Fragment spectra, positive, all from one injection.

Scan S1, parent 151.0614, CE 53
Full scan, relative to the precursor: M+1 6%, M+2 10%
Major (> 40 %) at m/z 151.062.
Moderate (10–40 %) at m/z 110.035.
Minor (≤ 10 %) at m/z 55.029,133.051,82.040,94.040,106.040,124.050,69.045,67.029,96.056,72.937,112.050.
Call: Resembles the [M+H]+ spectrum of Hypoxanthine (O=c1[nH]cnc2[nH]cnc12, m/z 137.0458); the precursor differs by +CH2. Likely C6H6N4O, observed as [M+H]+. Probably one more CH2 (methylated form or homolog); the site is not known. The scaffold is a hypothesis. Retention 128 s.
Peaks:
  55.029 C2H3N2+
  67.029 C3H3N2+
  69.045 C3H5N2+
  82.040 C3H4N3+
  94.040 C4H4N3+
  96.056 C4H6N3+
  106.040 C5H4N3+
  110.035 C4H4N3O+
  124.050 C5H6N3O+
  133.051 C6H5N4+
  151.062 C6H7N4O+ precursor

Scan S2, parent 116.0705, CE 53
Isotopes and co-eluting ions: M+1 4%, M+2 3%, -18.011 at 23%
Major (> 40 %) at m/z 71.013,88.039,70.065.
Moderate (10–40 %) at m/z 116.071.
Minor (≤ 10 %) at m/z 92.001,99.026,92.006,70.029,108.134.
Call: C5H10NO2+; most likely C5H9NO2 as [M+H]+. No structure assigned. Estimated probability 0.97. Retention 128 s.
Peaks:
  70.029 C3H4NO+
  70.065 C4H8N+
  71.013 C3H3O2+
  88.039 C3H6NO2+
  116.071 C5H10NO2+ precursor

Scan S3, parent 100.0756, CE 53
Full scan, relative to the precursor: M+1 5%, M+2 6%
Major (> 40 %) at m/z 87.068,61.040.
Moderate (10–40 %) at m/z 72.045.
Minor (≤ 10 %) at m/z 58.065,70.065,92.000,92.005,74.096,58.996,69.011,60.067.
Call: Composition C5H10NO+; not identified further. Estimated probability 0.90. Retention 131 s.
Peaks:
  58.065 C3H8N+
  70.065 C4H8N+
  72.045 C3H6NO+

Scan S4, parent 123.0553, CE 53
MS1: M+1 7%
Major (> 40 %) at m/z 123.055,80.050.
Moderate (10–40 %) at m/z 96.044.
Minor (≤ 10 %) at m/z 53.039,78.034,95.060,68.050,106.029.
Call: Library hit: Nicotinamide; C6H6N2O; [M+H]+; NC(=O)c1cccnc1. Retention 138 s.
Peaks:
  53.039 C4H5+
  68.050 C4H6N+
  78.034 C5H4N+
  80.050 C5H6N+
  96.044 C5H6NO+
  106.029 C6H4NO+
  123.055 C6H7N2O+ precursor

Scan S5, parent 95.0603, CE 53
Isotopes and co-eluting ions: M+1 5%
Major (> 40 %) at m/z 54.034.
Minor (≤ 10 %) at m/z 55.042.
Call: Composition C5H7N2+; not identified further. Estimated probability 1.00. Retention 141 s.
Peaks:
  54.034 C3H4N+

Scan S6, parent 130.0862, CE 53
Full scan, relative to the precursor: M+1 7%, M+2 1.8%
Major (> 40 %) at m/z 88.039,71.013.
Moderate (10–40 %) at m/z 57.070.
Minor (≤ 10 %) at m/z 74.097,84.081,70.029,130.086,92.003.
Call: Composition C6H12NO2+; not identified further. Estimated probability 1.00. Retention 144 s.
Peaks:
  57.070 C4H9+
  70.029 C3H4NO+
  71.013 C3H3O2+
  74.097 C4H12N+
  84.081 C5H10N+
  88.039 C3H6NO2+
  130.086 C6H12NO2+ precursor

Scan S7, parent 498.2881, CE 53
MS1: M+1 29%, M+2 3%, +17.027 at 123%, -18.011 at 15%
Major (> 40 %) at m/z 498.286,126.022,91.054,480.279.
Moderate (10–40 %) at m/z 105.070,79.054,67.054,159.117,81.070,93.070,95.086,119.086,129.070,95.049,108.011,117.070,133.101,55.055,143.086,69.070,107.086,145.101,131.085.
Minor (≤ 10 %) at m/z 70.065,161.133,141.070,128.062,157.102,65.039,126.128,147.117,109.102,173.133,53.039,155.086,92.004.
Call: Unassigned. Retention 145 s.

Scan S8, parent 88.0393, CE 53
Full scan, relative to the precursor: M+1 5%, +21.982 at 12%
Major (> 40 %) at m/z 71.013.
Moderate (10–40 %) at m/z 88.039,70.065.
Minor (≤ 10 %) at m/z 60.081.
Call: Composition C3H6NO2+; not identified further. Estimated probability 1.00. Retention 148 s.
Peaks:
  71.013 C3H3O2+
  88.039 C3H6NO2+ precursor

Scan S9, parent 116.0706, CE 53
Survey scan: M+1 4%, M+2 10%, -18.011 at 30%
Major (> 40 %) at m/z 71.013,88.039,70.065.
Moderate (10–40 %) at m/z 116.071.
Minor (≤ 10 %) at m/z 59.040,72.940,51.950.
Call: C5H10NO2+; most likely C5H9NO2 as [M+H]+. No structure assigned. Estimated probability 0.97. Retention 151 s.
Peaks:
  70.065 C4H8N+
  71.013 C3H3O2+
  88.039 C3H6NO2+
  116.071 C5H10NO2+ precursor

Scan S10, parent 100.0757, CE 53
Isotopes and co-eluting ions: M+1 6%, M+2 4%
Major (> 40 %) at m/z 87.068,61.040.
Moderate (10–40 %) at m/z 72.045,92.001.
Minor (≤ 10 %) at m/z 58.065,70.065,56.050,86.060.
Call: Composition C5H10NO+; not identified further. Estimated probability 0.90. Retention 154 s.
Peaks:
  56.050 C3H6N+
  58.065 C3H8N+
  70.065 C4H8N+
  72.045 C3H6NO+
  86.060 C4H8NO+

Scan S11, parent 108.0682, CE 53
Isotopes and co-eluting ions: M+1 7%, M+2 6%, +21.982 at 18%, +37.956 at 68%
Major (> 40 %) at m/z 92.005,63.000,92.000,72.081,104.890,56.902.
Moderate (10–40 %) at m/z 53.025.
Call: No confident match or formula. Retention 158 s.

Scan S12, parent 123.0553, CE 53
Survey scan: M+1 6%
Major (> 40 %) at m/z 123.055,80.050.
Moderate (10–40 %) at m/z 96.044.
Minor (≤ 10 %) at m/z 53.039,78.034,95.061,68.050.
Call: Nicotinamide, C6H6N2O, [M+H]+, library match (level 2). SMILES c1ccc(C(N)=O)cn1. Class: Organoheterocyclic compounds > Pyridines and derivatives. Retention 161 s.
Peaks:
  53.039 C4H5+
  68.050 C4H6N+
  78.034 C5H4N+
  80.050 C5H6N+
  96.044 C5H6NO+
  123.055 C6H7N2O+ precursor

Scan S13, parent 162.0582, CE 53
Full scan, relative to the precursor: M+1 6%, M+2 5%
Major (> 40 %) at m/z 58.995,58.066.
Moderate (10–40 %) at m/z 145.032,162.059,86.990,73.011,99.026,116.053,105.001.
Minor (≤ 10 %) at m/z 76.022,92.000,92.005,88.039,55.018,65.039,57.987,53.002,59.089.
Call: C6H12NO2S+; most likely C6H11NO2S as [M+H]+. No structure assigned. Class: Carboxylic acids and derivatives. Estimated probability 0.99. Retention 161 s.
Chance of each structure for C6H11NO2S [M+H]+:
  0.29 CC1(C)NC(C(=O)O)CS1
  0.24 2-ethyl-1,3-thiazolidine-4-carboxylic acid, CCC1NC(C(=O)O)CS1
  0.04 6-methylthiomorpholine-3-carboxylic acid, CC1CNC(C(=O)O)CS1
  0.43 something else
Peaks:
  55.018 C3H3O+
  58.066 C3H8N+
  58.995 C2H3S+
  65.039 C5H5+
  73.011 C3H5S+
  76.022 C2H6NS+
  86.990 C3H3OS+
  88.039 C3H6NO2+
  99.026 C5H7S+
  105.001 C3H5O2S+
  116.053 C5H10NS+
  145.032 C6H9O2S+
  162.059 C6H12NO2S+ precursor

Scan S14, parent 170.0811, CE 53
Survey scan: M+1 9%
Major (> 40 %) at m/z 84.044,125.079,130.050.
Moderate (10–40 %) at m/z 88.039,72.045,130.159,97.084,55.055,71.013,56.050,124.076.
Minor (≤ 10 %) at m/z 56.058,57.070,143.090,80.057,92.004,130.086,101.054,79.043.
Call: Composition C8H12NO3+; not identified further. Estimated probability 0.95. Retention 161 s.
Peaks:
  55.055 C4H7+
  56.050 C3H6N+
  57.070 C4H9+
  71.013 C3H3O2+
  72.045 C3H6NO+
  84.044 C4H6NO+
  88.039 C3H6NO2+
  124.076 C7H10NO+
  130.050 C5H8NO3+

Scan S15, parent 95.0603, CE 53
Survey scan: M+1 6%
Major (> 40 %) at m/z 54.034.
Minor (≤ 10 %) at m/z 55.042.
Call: Composition C5H7N2+; not identified further. Estimated probability 1.00. Retention 164 s.
Peaks:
  54.034 C3H4N+

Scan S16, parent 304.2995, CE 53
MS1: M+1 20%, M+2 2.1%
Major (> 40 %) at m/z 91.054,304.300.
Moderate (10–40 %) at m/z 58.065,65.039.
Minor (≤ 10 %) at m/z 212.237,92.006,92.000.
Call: Composition C21H38N+; not identified further. Estimated probability 1.00. Retention 165 s.
Peaks:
  58.065 C3H8N+
  65.039 C5H5+
  91.054 C7H7+
  212.237 C14H30N+
  304.300 C21H38N+ precursor

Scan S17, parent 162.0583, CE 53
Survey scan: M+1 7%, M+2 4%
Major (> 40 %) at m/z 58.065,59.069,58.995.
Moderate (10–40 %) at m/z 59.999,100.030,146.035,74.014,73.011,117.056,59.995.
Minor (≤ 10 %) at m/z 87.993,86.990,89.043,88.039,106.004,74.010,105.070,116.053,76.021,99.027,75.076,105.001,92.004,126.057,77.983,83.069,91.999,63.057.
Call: C6H12NO2S+; most likely C6H11NO2S as [M+H]+. No structure assigned. Class: Carboxylic acids and derivatives. Estimated probability 0.97. Retention 167 s.
Chance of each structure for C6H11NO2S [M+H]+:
  0.30 2-ethyl-1,3-thiazolidine-4-carboxylic acid, CCC1NC(C(=O)O)CS1
  0.24 CC1(C)NC(C(=O)O)CS1
  0.46 something else
Peaks:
  58.065 C3H8N+
  58.995 C2H3S+
  73.011 C3H5S+
  86.990 C3H3OS+
  88.039 C3H6NO2+
  89.043 C4H9S+
  99.027 C5H7S+
  105.001 C3H5O2S+
  116.053 C5H10NS+

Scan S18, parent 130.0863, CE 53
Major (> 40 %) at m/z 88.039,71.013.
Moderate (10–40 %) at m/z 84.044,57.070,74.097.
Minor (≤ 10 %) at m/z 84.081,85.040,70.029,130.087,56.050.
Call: C6H12NO2+; most likely C6H11NO2 as [M+H]+. No structure assigned. Estimated probability 0.95. Retention 167 s.
Chance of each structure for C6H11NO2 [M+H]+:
  0.09 CC(C)NC(=O)C=CO (in silico)
  0.03 3-propoxyprop-2-enamide, CCCOC=CC(N)=O
  0.03 3-hydroxy-N-propylprop-2-enamide, CCCNC(=O)C=CO
  0.85 something else
Peaks:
  57.070 C4H9+
  70.029 C3H4NO+
  71.013 C3H3O2+
  74.097 C4H12N+
  84.044 C4H6NO+
  84.081 C5H10N+
  88.039 C3H6NO2+
  130.087 C6H12NO2+ precursor

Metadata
Species: Mus musculus
Mass spectrometer: Thermo Q Exactive Orbitrap
Treatment: intracerebroventricular leptin
Material: duodenum intestinal content
Time: 4 h after injection
Dose: 3 µg per mouse
Sample metadata: chromatography: HILIC; Merck SeQuant ZIC-HILIC (150 x 2.1 mm, 5 µm); treatment group: Leptin
Data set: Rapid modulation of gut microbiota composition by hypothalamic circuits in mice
